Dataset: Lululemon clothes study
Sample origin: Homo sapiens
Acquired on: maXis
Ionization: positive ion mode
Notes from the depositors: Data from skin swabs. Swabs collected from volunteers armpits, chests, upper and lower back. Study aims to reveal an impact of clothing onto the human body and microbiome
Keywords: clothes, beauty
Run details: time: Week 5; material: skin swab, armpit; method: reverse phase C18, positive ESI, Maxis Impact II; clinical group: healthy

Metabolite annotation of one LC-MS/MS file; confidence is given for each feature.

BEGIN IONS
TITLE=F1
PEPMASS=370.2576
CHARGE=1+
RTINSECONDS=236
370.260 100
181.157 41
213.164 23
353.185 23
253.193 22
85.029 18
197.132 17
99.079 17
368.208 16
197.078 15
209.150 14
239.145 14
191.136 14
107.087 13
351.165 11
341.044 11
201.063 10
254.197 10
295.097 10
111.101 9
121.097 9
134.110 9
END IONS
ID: [M+H]+ of CAR 13:2;O, C20H35NO5 (rule-based lipid annotation).
Peak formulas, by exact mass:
  m/z 85.029 C4H5O2+
  m/z 99.079 C6H11O+
  m/z 107.087 C8H11+
  m/z 181.157 C12H21O+
  m/z 197.132 C15H17+
  m/z 239.145 C17H19O+
  m/z 253.193 C19H25+
  m/z 370.260 C20H36NO5+ precursor

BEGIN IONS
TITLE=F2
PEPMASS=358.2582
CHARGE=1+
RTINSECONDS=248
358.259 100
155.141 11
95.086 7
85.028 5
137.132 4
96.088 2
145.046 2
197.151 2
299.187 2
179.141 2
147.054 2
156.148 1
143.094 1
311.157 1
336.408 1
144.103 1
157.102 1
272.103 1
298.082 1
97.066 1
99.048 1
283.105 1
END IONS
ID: Level 3: CAR 12:1;O | C19H35NO5 | [M+H]+.
Peak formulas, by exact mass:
  m/z 85.028 C4H5O2+
  m/z 95.086 C7H11+
  m/z 97.066 C6H9O+
  m/z 137.132 C10H17+
  m/z 144.103 C7H14NO2+
  m/z 157.102 C12H13+
  m/z 179.141 C12H19O+
  m/z 299.187 C16H27O5+ (loss of C3H9N)
  m/z 358.259 C19H36NO5+ precursor

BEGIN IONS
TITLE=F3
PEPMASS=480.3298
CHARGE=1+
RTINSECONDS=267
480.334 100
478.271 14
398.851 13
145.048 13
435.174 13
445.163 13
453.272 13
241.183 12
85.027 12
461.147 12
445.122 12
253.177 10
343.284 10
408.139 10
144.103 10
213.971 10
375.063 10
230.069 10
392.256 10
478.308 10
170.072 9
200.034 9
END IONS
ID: Fragments are those of a acylcarnitine. Mass fits CAR 20:4;O2, C27H45NO6, as [M+H]+.
Peak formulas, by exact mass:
  m/z 85.027 C4H5O2+
  m/z 144.103 C7H14NO2+
  m/z 145.048 C6H9O4+
  m/z 200.034 C11H6NO3+
  m/z 253.177 C15H25O3+
  m/z 343.284 C20H39O4+
  m/z 392.256 C26H34NO2+ (loss of CH12O4)
  m/z 480.334 C27H46NO6+ precursor
